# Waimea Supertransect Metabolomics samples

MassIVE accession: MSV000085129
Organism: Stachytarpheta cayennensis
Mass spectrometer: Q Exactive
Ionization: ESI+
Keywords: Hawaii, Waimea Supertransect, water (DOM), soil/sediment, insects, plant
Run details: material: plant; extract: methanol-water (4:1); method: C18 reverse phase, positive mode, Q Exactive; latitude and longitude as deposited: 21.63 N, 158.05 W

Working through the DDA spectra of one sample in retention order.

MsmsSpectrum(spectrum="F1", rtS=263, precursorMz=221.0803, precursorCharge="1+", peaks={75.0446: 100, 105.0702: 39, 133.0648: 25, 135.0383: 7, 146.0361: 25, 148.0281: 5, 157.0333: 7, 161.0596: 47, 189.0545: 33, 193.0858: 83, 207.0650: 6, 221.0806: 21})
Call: The ion is C12H13O4+.
Fragment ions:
75.0446: C3H7O2+
105.0702: C8H9+
133.0648: C9H9O+ (loss of C3H4O3)
146.0361: C9H6O2+•
161.0596: C10H9O2+ (loss of C2H4O2)
189.0545: C11H9O3+ (loss of CH4O)
193.0858: C11H13O3+ (loss of CO)
207.0650: C11H11O4+ (loss of CH2)
221.0806: C12H13O4+ (precursor)

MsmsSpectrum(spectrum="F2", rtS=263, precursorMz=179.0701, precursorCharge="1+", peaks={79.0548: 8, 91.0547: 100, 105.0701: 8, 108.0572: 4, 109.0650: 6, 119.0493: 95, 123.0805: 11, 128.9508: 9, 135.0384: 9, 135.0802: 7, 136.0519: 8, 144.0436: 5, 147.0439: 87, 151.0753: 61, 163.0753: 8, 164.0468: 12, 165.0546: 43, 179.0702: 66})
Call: Level 3: related to the [M+H-H2O]+ ion of IsoFerulic acid, COc1ccc(C=CC(=O)O)cc1O, with +H2 (+2.0157 Da). Ion formula C10H11O3+. Most simply two more hydrogens (a reduced form), position undetermined. The scaffold is a hypothesis.
Fragment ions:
79.0548: C6H7+
91.0547: C7H7+ (loss of C3H4O3)
105.0701: C8H9+ (loss of C2H2O3)
109.0650: C7H9O+ (loss of C3H2O2)
119.0493: C8H7O+ (loss of C2H4O2)
123.0805: C8H11O+ (loss of C2O2)
147.0439: C9H7O2+ (loss of CH4O)
151.0753: C9H11O2+ (loss of CO)
164.0468: C9H8O3+•
165.0546: C9H9O3+ (loss of CH2)
179.0702: C10H11O3+ (precursor)

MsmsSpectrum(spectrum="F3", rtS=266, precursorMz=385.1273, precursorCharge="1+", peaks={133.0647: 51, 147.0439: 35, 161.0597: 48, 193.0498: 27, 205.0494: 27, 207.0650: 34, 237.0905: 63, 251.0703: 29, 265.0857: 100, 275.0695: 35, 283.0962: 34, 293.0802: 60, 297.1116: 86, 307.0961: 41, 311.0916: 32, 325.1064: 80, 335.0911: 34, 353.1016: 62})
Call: The ion is C21H21O7+.
Fragment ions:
133.0647: C9H9O+
147.0439: C9H7O2+
161.0597: C10H9O2+
193.0498: C10H9O4+
205.0494: C11H9O4+
207.0650: C11H11O4+
237.0905: C16H13O2+
251.0703: C16H11O3+
265.0857: C17H13O3+
283.0962: C17H15O4+
297.1116: C18H17O4+ (loss of C3H4O3)
307.0961: C19H15O4+ (loss of C2H6O3)
311.0916: C18H15O5+ (loss of C3H6O2)
335.0911: C20H15O5+ (loss of CH6O2)
353.1016: C20H17O6+ (loss of CH4O)

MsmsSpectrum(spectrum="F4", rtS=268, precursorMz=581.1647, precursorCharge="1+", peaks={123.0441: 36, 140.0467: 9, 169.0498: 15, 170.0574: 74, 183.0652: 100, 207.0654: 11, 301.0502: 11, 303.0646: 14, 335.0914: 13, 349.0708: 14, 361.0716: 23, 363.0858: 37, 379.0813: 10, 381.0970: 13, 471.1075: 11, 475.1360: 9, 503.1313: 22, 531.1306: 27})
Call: Likely formula C30H28O12 ([M+H]+, ion C30H29O12+).
Fragment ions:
123.0441: C7H7O2+
169.0498: C8H9O4+
170.0574: C8H10O4+•
183.0652: C9H11O4+
207.0654: C11H11O4+
335.0914: C20H15O5+
349.0708: C20H13O6+
361.0716: C21H13O6+
363.0858: C21H15O6+
379.0813: C21H15O7+
381.0970: C21H17O7+
471.1075: C27H19O8+
531.1306: C29H23O10+ (loss of CH6O2)

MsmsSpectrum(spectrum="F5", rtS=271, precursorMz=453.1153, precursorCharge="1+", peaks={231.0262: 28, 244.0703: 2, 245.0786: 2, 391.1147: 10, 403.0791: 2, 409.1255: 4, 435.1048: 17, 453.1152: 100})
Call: Likely formula C22H22O9 ([M+Na]+, ion C22H22NaO9+).
Fragment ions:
231.0262: C10H8NaO5+
245.0786: C12H14NaO4+
391.1147: C21H20NaO6+ (loss of CH2O3)
409.1255: C21H22NaO7+ (loss of CO2)
435.1048: C22H20NaO8+ (loss of H2O)
453.1152: C22H22NaO9+ (precursor)

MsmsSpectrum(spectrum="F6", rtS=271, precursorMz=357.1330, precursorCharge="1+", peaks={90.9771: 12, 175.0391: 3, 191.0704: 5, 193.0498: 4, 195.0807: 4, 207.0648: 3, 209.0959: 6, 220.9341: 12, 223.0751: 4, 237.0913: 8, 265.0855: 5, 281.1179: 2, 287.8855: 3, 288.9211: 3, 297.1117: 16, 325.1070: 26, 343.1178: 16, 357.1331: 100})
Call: The ion is C20H21O6+.
Fragment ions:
175.0391: C10H7O3+
191.0704: C11H11O3+
193.0498: C10H9O4+
195.0807: C14H11O+
207.0648: C11H11O4+
209.0959: C15H13O+
223.0751: C15H11O2+
237.0913: C16H13O2+
265.0855: C17H13O3+ (loss of C3H8O3)
281.1179: C18H17O3+ (loss of C2H4O3)
297.1117: C18H17O4+ (loss of C2H4O2)
325.1070: C19H17O5+ (loss of CH4O)
343.1178: C19H19O6+ (loss of CH2)
357.1331: C20H21O6+ (precursor)

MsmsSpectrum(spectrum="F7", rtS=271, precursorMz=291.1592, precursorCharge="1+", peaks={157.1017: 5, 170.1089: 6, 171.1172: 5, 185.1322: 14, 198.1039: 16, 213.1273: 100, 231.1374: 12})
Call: The ion is C17H23O4+.
Fragment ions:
157.1017: C12H13+
171.1172: C13H15+
185.1322: C14H17+
198.1039: C14H14O+•
213.1273: C15H17O+ (loss of C2H6O3)
231.1374: C15H19O2+ (loss of C2H4O2)

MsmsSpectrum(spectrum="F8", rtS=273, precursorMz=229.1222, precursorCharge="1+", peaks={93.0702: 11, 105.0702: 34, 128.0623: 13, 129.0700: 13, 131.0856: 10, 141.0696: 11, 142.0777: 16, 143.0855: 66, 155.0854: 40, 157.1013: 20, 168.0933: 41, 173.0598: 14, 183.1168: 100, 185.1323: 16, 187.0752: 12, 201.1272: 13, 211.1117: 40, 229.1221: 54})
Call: The ion is C15H17O2+.
Fragment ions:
93.0702: C7H9+
105.0702: C8H9+
128.0623: C10H8+•
129.0700: C10H9+
131.0856: C10H11+ (loss of C5H6O2)
141.0696: C11H9+ (loss of C4H8O2)
142.0777: C11H10+•
143.0855: C11H11+ (loss of C4H6O2)
155.0854: C12H11+ (loss of C3H6O2)
157.1013: C12H13+ (loss of C3H4O2)
168.0933: C13H12+•
173.0598: C11H9O2+ (loss of C4H8)
183.1168: C14H15+ (loss of CH2O2)
185.1323: C14H17+ (loss of CO2)
187.0752: C12H11O2+ (loss of C3H6)
201.1272: C14H17O+ (loss of CO)
211.1117: C15H15O+ (loss of H2O)
229.1221: C15H17O2+ (precursor)

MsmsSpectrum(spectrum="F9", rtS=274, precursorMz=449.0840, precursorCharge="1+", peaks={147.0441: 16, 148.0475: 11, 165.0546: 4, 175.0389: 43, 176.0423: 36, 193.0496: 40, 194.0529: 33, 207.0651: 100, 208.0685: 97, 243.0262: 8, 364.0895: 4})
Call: No confident match or formula.

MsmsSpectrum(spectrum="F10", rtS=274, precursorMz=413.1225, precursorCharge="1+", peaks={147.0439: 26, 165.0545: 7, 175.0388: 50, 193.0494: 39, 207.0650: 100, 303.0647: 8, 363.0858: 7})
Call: Ion formula probably C22H21O8+.
Fragment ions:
147.0439: C9H7O2+
165.0545: C9H9O3+
175.0388: C10H7O3+
193.0494: C10H9O4+
207.0650: C11H11O4+
303.0647: C19H11O4+
363.0858: C21H15O6+ (loss of CH6O2)

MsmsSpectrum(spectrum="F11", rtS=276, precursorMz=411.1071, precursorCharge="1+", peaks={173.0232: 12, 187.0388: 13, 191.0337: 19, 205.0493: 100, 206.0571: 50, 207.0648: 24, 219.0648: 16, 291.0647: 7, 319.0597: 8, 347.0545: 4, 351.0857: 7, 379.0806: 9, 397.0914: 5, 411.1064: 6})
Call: Ion formula probably C22H19O8+.
Fragment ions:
187.0388: C11H7O3+
191.0337: C10H7O4+
205.0493: C11H9O4+
206.0571: C11H10O4+•
207.0648: C11H11O4+
219.0648: C12H11O4+
291.0647: C18H11O4+
319.0597: C19H11O5+ (loss of C3H8O3)
347.0545: C20H11O6+ (loss of C2H8O2)
351.0857: C20H15O6+ (loss of C2H4O2)
379.0806: C21H15O7+ (loss of CH4O)
397.0914: C21H17O8+ (loss of CH2)
411.1064: C22H19O8+ (precursor)

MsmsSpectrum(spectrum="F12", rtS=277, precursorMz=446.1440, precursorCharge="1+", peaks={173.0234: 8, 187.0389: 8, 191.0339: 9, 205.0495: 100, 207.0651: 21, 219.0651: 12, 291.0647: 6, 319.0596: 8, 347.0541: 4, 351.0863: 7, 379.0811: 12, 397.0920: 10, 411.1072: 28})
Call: The ion is C22H24NO9+.
Fragment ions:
187.0389: C11H7O3+
191.0339: C10H7O4+
205.0495: C11H9O4+
207.0651: C11H11O4+
219.0651: C12H11O4+
319.0596: C19H11O5+
351.0863: C20H15O6+ (loss of C2H9NO3)
379.0811: C21H15O7+ (loss of CH9NO2)
397.0920: C21H17O8+ (loss of CH7NO)
411.1072: C22H19O8+ (loss of H2O + NH3)

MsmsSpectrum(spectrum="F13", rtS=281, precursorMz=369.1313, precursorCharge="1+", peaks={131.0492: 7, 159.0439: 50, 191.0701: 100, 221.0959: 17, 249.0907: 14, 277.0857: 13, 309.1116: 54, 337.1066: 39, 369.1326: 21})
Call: The ion is C21H21O6+.
Fragment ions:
131.0492: C9H7O+
159.0439: C10H7O2+
191.0701: C11H11O3+
221.0959: C16H13O+
249.0907: C17H13O2+
277.0857: C18H13O3+ (loss of C3H8O3)
309.1116: C19H17O4+ (loss of C2H4O2)
337.1066: C20H17O5+ (loss of CH4O)
369.1326: C21H21O6+ (precursor)

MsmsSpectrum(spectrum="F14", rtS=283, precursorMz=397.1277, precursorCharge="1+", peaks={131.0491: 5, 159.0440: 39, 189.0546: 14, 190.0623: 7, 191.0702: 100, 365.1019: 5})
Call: The ion is C22H21O7+.
Fragment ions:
131.0491: C9H7O+
159.0440: C10H7O2+
189.0546: C11H9O3+
191.0702: C11H11O3+
365.1019: C21H17O6+ (loss of CH4O)

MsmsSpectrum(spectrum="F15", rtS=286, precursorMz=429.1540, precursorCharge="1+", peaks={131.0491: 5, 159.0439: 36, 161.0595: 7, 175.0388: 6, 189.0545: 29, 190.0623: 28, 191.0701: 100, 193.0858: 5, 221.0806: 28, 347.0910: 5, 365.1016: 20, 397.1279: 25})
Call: Likely formula C23H24O8 ([M+H]+, ion C23H25O8+).
Ranked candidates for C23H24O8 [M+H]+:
COC(=O)C=Cc1ccc(OCOc2ccc(C=CC(=O)OC)cc2OC)c(OC)c1 18%
COC(=O)C=Cc1cc(OC)c2c(c1)C(C(=O)OC)C(c1ccc(OC)c(OC)c1)O2 7%
something else 75%
Fragment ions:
131.0491: C9H7O+
159.0439: C10H7O2+
161.0595: C10H9O2+
175.0388: C10H7O3+
189.0545: C11H9O3+
190.0623: C11H10O3+•
191.0701: C11H11O3+
193.0858: C11H13O3+
221.0806: C12H13O4+
347.0910: C21H15O5+ (loss of C2H10O3)
365.1016: C21H17O6+ (loss of C2H8O2)
397.1279: C22H21O7+ (loss of CH4O)

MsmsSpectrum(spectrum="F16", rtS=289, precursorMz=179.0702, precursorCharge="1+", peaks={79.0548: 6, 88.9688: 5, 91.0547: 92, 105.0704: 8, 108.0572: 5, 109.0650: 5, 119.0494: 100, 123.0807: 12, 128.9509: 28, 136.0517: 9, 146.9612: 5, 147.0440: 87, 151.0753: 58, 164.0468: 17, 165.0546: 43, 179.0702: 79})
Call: Level 3: related to the [M+H-H2O]+ ion of IsoFerulic acid, COc1ccc(C=CC(=O)O)cc1O, with +H2 (+2.0157 Da). That gives C10H11O3+. Likely change: two more hydrogens (a reduced form). The scaffold is a hypothesis.
Fragment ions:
79.0548: C6H7+
91.0547: C7H7+ (loss of C3H4O3)
105.0704: C8H9+ (loss of C2H2O3)
109.0650: C7H9O+ (loss of C3H2O2)
119.0494: C8H7O+ (loss of C2H4O2)
123.0807: C8H11O+ (loss of C2O2)
147.0440: C9H7O2+ (loss of CH4O)
151.0753: C9H11O2+ (loss of CO)
164.0468: C9H8O3+•
165.0546: C9H9O3+ (loss of CH2)
179.0702: C10H11O3+ (precursor)

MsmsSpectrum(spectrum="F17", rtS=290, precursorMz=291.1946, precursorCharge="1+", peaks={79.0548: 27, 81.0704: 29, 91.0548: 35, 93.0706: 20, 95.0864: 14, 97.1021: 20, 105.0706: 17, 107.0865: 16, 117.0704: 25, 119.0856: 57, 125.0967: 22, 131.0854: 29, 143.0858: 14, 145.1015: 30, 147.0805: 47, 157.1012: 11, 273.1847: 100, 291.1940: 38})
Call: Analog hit: FA 18:2;O3 | [M+H-2H2O]+ | delta -2.0157 | -H2. That gives C18H27O3+. The formula is firmer than the structure.
Fragment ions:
79.0548: C6H7+
81.0704: C6H9+
91.0548: C7H7+
93.0706: C7H9+
95.0864: C7H11+
97.1021: C7H13+
105.0706: C8H9+
107.0865: C8H11+
117.0704: C9H9+
119.0856: C9H11+
125.0967: C8H13O+
131.0854: C10H11+
143.0858: C11H11+
145.1015: C11H13+
147.0805: C10H11O+
157.1012: C12H13+
273.1847: C18H25O2+ (loss of H2O)
291.1940: C18H27O3+ (precursor)

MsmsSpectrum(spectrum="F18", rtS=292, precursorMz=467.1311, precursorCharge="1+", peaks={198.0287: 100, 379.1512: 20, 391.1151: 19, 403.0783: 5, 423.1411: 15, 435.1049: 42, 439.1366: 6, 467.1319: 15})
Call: Likely formula C23H24O9 ([M+Na]+, ion C23H24NaO9+).
Fragment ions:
198.0287: C10H7NaO3+•
379.1512: C21H24NaO5+ (loss of C2O4)
391.1151: C21H20NaO6+ (loss of C2H4O3)
423.1411: C22H24NaO7+ (loss of CO2)
435.1049: C22H20NaO8+ (loss of CH4O)
439.1366: C22H24NaO8+ (loss of CO)
467.1319: C23H24NaO9+ (precursor)

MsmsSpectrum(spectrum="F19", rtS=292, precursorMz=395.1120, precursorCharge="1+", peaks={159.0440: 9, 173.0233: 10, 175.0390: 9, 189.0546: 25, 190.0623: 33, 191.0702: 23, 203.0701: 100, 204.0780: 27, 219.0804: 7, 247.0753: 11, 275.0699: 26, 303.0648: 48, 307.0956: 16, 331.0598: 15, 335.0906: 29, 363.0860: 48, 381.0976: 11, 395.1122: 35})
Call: The ion is C22H19O7+.
Fragment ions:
159.0440: C10H7O2+
175.0390: C10H7O3+
189.0546: C11H9O3+
190.0623: C11H10O3+•
191.0702: C11H11O3+
203.0701: C12H11O3+
204.0780: C12H12O3+•
219.0804: C16H11O+
247.0753: C17H11O2+
275.0699: C18H11O3+
303.0648: C19H11O4+ (loss of C3H8O3)
331.0598: C20H11O5+ (loss of C2H8O2)
363.0860: C21H15O6+ (loss of CH4O)
381.0976: C21H17O7+ (loss of CH2)
395.1122: C22H19O7+ (precursor)

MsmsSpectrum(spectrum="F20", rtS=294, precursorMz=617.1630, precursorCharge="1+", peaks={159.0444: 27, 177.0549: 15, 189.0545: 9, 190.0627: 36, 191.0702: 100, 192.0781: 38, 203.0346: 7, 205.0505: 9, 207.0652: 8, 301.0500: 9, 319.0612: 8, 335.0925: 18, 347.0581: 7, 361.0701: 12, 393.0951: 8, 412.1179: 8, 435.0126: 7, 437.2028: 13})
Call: Unknown.

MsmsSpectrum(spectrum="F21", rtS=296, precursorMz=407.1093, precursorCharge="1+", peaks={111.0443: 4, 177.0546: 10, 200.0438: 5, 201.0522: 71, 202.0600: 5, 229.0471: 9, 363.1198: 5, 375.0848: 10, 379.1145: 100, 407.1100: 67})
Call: The ion is C21H20NaO7+. This ion alone may not settle the call.
Fragment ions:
111.0443: C6H7O2+
177.0546: C10H9O3+
201.0522: C10H10NaO3+
229.0471: C11H10NaO4+
363.1198: C20H20NaO5+ (loss of CO2)
375.0848: C20H16NaO6+ (loss of CH4O)
379.1145: C20H20NaO6+ (loss of CO)
407.1100: C21H20NaO7+ (precursor)

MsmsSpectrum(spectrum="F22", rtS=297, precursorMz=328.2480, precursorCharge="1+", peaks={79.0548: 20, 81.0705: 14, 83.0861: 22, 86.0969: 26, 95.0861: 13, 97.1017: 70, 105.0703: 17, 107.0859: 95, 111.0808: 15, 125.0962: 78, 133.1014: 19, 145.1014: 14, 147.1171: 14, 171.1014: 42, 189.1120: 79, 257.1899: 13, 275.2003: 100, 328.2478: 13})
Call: The ion is C18H34NO4+.
Fragment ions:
79.0548: C6H7+
81.0705: C6H9+
83.0861: C6H11+
95.0861: C7H11+
97.1017: C7H13+
105.0703: C8H9+
107.0859: C8H11+
111.0808: C7H11O+
125.0962: C8H13O+
133.1014: C10H13+
145.1014: C11H13+
147.1171: C11H15+
171.1014: C9H15O3+
189.1120: C9H17O4+
257.1899: C18H25O+ (loss of H9NO3)
275.2003: C18H27O2+ (loss of 2 H2O + NH3)
328.2478: C18H34NO4+ (precursor)

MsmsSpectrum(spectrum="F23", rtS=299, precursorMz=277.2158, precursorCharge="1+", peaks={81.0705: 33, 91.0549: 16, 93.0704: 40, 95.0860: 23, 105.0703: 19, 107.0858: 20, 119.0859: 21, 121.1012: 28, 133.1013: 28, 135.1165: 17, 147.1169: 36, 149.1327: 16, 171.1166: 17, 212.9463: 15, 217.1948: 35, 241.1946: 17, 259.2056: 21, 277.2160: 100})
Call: The ion is C18H29O2+.
Fragment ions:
81.0705: C6H9+
91.0549: C7H7+
93.0704: C7H9+
95.0860: C7H11+
105.0703: C8H9+
107.0858: C8H11+
119.0859: C9H11+
121.1012: C9H13+
133.1013: C10H13+
135.1165: C10H15+
147.1169: C11H15+
149.1327: C11H17+
217.1948: C16H25+ (loss of C2H4O2)
241.1946: C18H25+ (loss of 2 H2O)
259.2056: C18H27O+ (loss of H2O)
277.2160: C18H29O2+ (precursor)

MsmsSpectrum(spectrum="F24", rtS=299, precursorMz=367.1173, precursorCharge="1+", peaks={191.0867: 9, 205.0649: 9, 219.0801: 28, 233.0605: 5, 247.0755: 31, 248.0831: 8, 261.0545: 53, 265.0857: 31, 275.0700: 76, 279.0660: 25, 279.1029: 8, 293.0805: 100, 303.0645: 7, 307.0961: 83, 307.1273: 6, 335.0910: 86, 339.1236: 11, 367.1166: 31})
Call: The ion is C21H19O6+.
Fragment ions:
191.0867: C15H11+
205.0649: C15H9O+
219.0801: C16H11O+
233.0605: C16H9O2+
247.0755: C17H11O2+
261.0545: C17H9O3+
265.0857: C17H13O3+
275.0700: C18H11O3+ (loss of C3H8O3)
279.0660: C17H11O4+ (loss of C4H8O2)
279.1029: C18H15O3+ (loss of C3H4O3)
293.0805: C18H13O4+ (loss of C3H6O2)
307.0961: C19H15O4+ (loss of C2H4O2)
335.0910: C20H15O5+ (loss of CH4O)
339.1236: C20H19O5+ (loss of CO)
367.1166: C21H19O6+ (precursor)

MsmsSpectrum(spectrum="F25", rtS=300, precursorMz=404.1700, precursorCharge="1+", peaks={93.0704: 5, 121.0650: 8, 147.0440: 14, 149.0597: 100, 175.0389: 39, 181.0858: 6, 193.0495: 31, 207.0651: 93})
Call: The ion is C21H26NO7+.
Fragment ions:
93.0704: C7H9+
121.0650: C8H9O+
147.0440: C9H7O2+
149.0597: C9H9O2+
175.0389: C10H7O3+
181.0858: C10H13O3+
193.0495: C10H9O4+
207.0651: C11H11O4+

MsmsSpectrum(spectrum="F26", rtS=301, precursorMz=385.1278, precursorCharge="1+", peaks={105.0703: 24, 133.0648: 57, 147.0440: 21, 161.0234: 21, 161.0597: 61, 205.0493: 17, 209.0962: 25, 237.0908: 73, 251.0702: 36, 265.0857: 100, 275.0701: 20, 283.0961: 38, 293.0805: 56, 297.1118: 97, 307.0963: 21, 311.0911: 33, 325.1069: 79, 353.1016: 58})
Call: The ion is C21H21O7+.
Fragment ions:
105.0703: C8H9+
133.0648: C9H9O+
147.0440: C9H7O2+
161.0234: C9H5O3+
161.0597: C10H9O2+
205.0493: C11H9O4+
209.0962: C15H13O+
237.0908: C16H13O2+
251.0702: C16H11O3+
265.0857: C17H13O3+
275.0701: C18H11O3+
283.0961: C17H15O4+
293.0805: C18H13O4+ (loss of C3H8O3)
297.1118: C18H17O4+ (loss of C3H4O3)
307.0963: C19H15O4+ (loss of C2H6O3)
311.0911: C18H15O5+ (loss of C3H6O2)
325.1069: C19H17O5+ (loss of C2H4O2)
353.1016: C20H17O6+ (loss of CH4O)

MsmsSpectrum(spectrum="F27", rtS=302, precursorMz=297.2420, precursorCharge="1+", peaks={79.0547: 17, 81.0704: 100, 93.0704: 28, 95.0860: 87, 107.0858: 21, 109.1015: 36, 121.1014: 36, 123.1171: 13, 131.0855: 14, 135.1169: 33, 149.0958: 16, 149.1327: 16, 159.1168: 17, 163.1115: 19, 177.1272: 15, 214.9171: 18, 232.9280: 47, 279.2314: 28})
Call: The ion is C18H33O3+.
Fragment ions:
79.0547: C6H7+
81.0704: C6H9+
93.0704: C7H9+
95.0860: C7H11+
107.0858: C8H11+
109.1015: C8H13+
121.1014: C9H13+
123.1171: C9H15+
131.0855: C10H11+
135.1169: C10H15+
149.0958: C10H13O+
149.1327: C11H17+
159.1168: C12H15+
163.1115: C11H15O+
279.2314: C18H31O2+ (loss of H2O)

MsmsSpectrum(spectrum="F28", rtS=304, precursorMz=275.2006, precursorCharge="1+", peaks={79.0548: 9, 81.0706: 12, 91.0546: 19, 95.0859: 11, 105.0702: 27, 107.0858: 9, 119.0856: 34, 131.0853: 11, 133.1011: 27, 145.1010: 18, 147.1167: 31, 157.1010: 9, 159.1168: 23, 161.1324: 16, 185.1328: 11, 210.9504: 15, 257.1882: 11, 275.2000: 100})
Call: The ion is C18H27O2+.
Fragment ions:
79.0548: C6H7+
81.0706: C6H9+
91.0546: C7H7+
95.0859: C7H11+
105.0702: C8H9+
107.0858: C8H11+
119.0856: C9H11+
131.0853: C10H11+
133.1011: C10H13+
145.1010: C11H13+
147.1167: C11H15+
157.1010: C12H13+
159.1168: C12H15+
161.1324: C12H17+
185.1328: C14H17+ (loss of C4H10O2)
275.2000: C18H27O2+ (precursor)

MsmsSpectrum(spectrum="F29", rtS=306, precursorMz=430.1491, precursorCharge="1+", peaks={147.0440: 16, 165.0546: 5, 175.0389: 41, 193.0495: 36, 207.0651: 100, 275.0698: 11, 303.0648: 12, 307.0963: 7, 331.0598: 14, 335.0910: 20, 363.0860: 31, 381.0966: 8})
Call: The ion is C22H24NO8+.
Fragment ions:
147.0440: C9H7O2+
165.0546: C9H9O3+
175.0389: C10H7O3+
193.0495: C10H9O4+
207.0651: C11H11O4+
303.0648: C19H11O4+
307.0963: C19H15O4+
331.0598: C20H11O5+ (loss of C2H13NO3)
335.0910: C20H15O5+ (loss of C2H9NO3)
363.0860: C21H15O6+ (loss of CH9NO2)
381.0966: C21H17O7+ (loss of CH7NO)
